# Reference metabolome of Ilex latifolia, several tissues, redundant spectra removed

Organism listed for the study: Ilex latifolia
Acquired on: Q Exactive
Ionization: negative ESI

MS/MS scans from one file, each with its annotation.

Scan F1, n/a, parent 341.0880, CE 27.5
59.014 238 C2H3O2-; 71.014 198 C3H3O2-; 89.025 190 C3H5O3-; 101.025 74 C4H5O3-; 113.025 59 C5H5O3-; 117.035 103 C8H5O-; 119.035 70 C4H7O4-; 134.038 924 C8H6O2-•;
149.061 69 C9H9O2- loss of C6H8O7; 179.056 66 C6H11O6- loss of C9H6O3; 193.051 999 C10H9O4- loss of C5H8O5; 194.054 55
Likely formula C15H18O9 ([M-H]-, ion C15H17O9-). Class: Cinnamic acids and derivatives.

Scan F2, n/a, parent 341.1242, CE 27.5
59.014 999 C2H3O2-; 71.014 610 C3H3O2-; 72.993 46 C2HO3-; 85.030 99 C4H5O2-; 89.025 645 C3H5O3-; 95.014 45 C5H3O2-; 101.025 386 C4H5O3-; 113.025 217 C5H5O3-;
117.071 219 C9H9-; 119.035 287 C4H7O4-; 179.057 105 C6H11O6- loss of C10H10O2; 179.072 42 C10H11O3- loss of C6H10O5; 341.125 410 precursor
Likely formula C16H22O8 ([M-H]-, ion C16H21O8-). Class: Organooxygen compounds.

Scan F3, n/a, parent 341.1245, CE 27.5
58.006 43; 59.014 999 C2H3O2-; 71.014 671 C3H3O2-; 72.993 43 C2HO3-; 85.030 124 C4H5O2-; 87.009 41 C3H3O3-; 89.025 699 C3H5O3-; 101.025 402 C4H5O3-;
113.025 243 C5H5O3-; 117.071 203 C9H9-; 119.035 310 C4H7O4-; 143.035 59 C6H7O4- loss of C10H14O4; 161.046 55 C6H9O5- loss of C10H12O3; 179.056 125 C6H11O6- loss of C10H10O2; 341.125 391 precursor
Likely formula C16H22O8 ([M-H]-, ion C16H21O8-). Class: Organooxygen compounds.

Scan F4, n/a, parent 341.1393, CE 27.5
59.013 146 C2H3O2-; 71.014 94 C3H3O2-; 89.025 99 C3H5O3-; 101.025 48 C4H5O3-; 133.030 51 C8H5O2-; 135.045 158 C8H7O2-; 161.025 164 C9H5O3- loss of C11H16O2; 177.056 47 C10H9O3- loss of C10H12O2;
179.034 164 C9H7O4- loss of C11H14O; 221.045 55; 224.048 59; 238.064 76; 241.087 40 C15H13O3- loss of C5H8O2; 251.052 43; 255.103 85 C16H15O3- loss of C4H6O2; 266.059 61;
281.066 92; 283.098 471 C17H15O4- loss of C3H6O; 284.102 44; 295.098 41 C18H15O4- loss of C2H6O; 298.122 50; 311.093 999 C18H15O5- loss of C2H6; 312.096 118; 325.108 145 C19H17O5- loss of CH4;
326.116 691 C19H18O5-•; 327.120 68; 341.140 785 precursor
Likely formula C20H22O5 ([M-H]-, ion C20H21O5-).

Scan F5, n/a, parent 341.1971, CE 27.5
57.034 109 C3H5O-; 59.014 625 C2H3O2-; 71.014 659 C3H3O2-; 71.050 162 C4H7O-; 75.009 170 C2H3O3-; 81.035 199 C5H5O-; 83.050 213 C5H7O-; 85.029 170 C4H5O2-;
87.009 64 C3H3O3-; 87.045 78 C4H7O2-; 89.025 550 C3H5O3-; 93.034 105 C6H5O-; 95.050 91 C6H7O-; 101.025 221 C4H5O3-; 109.066 111 C7H9O-; 111.045 379 C6H7O2-;
113.025 228 C5H5O3-; 119.035 194 C4H7O4-; 123.045 75 C7H7O2-; 125.060 66 C7H9O2-; 125.098 150 C8H13O-; 151.076 277 C9H11O2- loss of C9H18O4; 169.087 96 C9H13O3- loss of C9H16O3; 171.103 388 C9H15O3- loss of C9H14O3;
179.056 201 C6H11O6- loss of C12H18; 185.118 210 C10H17O3- loss of C8H12O3; 197.119 220 C11H17O3- loss of C7H12O3; 201.113 165 C10H17O4- loss of C8H12O2; 209.118 855 C12H17O3- loss of C6H12O3; 210.123 64; 213.113 135 C11H17O4- loss of C7H12O2; 227.129 128 C12H19O4- loss of C6H10O2;
251.129 103 C14H19O4- loss of C4H10O2; 305.177 146 C18H25O4- loss of 2 H2O; 323.187 121 C18H27O5- loss of H2O; 341.197 999 precursor
Likely formula C18H30O6 ([M-H]-, ion C18H29O6-).

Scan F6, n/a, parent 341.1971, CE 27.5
57.034 81 C3H5O-; 59.014 604 C2H3O2-; 69.035 80 C4H5O-; 71.014 475 C3H3O2-; 71.050 355 C4H7O-; 81.035 339 C5H5O-; 83.050 269 C5H7O-; 85.030 88 C4H5O2-;
89.024 533 C3H5O3-; 95.050 152 C6H7O-; 97.030 114 C5H5O2-; 97.066 65 C6H9O-; 99.045 373 C5H7O2-; 101.024 204 C4H5O3-; 109.066 131 C7H9O-; 111.045 89 C6H7O2-;
113.025 180 C5H5O3-; 119.035 182 C4H7O4-; 123.082 54 C8H11O-; 143.035 52 C6H7O4- loss of C12H22O2; 151.077 119 C9H11O2- loss of C9H18O4; 171.103 438 C9H15O3- loss of C9H14O3; 179.056 168 C6H11O6- loss of C12H18; 189.128 58 C13H17O- loss of C5H12O5;
191.144 70 C13H19O- loss of C5H10O5; 193.124 231 C12H17O2- loss of C6H12O4; 209.117 66; 211.134 51 C12H19O3- loss of C6H10O3; 235.134 430 C14H19O3- loss of C4H10O3; 243.175 63; 253.145 999 C14H21O4- loss of C4H8O2; 254.148 72;
287.165 275 C18H23O3- loss of 3 H2O; 305.176 143 C18H25O4- loss of 2 H2O; 323.186 91; 341.196 254 precursor
Likely formula C18H30O6 ([M-H]-, ion C18H29O6-).

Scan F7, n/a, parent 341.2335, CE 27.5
59.014 78 C2H3O2-; 71.014 38 C3H3O2-; 89.025 49 C3H5O3-; 101.024 18 C4H5O3-; 119.035 18 C4H7O4-; 173.118 26 C9H17O3- loss of C10H16O2; 179.056 22; 185.119 39 C10H17O3- loss of C9H16O2;
237.222 28 C16H29O- loss of C3H4O4; 251.238 30 C17H31O- loss of C2H2O4; 261.223 29 C18H29O- loss of CH4O4; 279.233 162 C18H31O2- loss of CH2O3; 280.237 21; 297.244 173 C18H33O3- loss of CO2; 298.247 21; 305.212 228 C19H29O3- loss of 2 H2O;
306.217 22; 323.223 418 C19H31O4- loss of H2O; 324.225 43; 341.233 999 precursor
The ion is C19H33O5-. Class: Fatty Acyls.

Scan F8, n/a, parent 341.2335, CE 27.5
57.034 34 C3H5O-; 59.014 360 C2H3O2-; 71.014 230 C3H3O2-; 72.993 52 C2HO3-; 73.029 26 C3H5O2-; 85.030 40 C4H5O2-; 89.025 247 C3H5O3-; 95.014 37 C5H3O2-;
101.024 85 C4H5O3-; 106.131 22; 113.024 69 C5H5O3-; 119.035 79 C4H7O4-; 168.188 22; 179.056 74; 204.986 22; 249.223 27 C17H29O- loss of C2H4O4;
251.238 295 C17H31O- loss of C2H2O4; 261.223 62 C18H29O- loss of CH4O4; 269.212 85 C16H29O3- loss of C3H4O2; 279.233 144 C18H31O2- loss of CH2O3; 283.228 79 C17H31O3- loss of C2H2O2; 295.230 52; 295.262 34; 297.244 345 C18H33O3- loss of CO2;
305.212 43; 313.239 28 C18H33O4- loss of CO; 323.223 190 C19H31O4- loss of H2O; 324.227 25; 341.233 999 precursor
The ion is C19H33O5-.
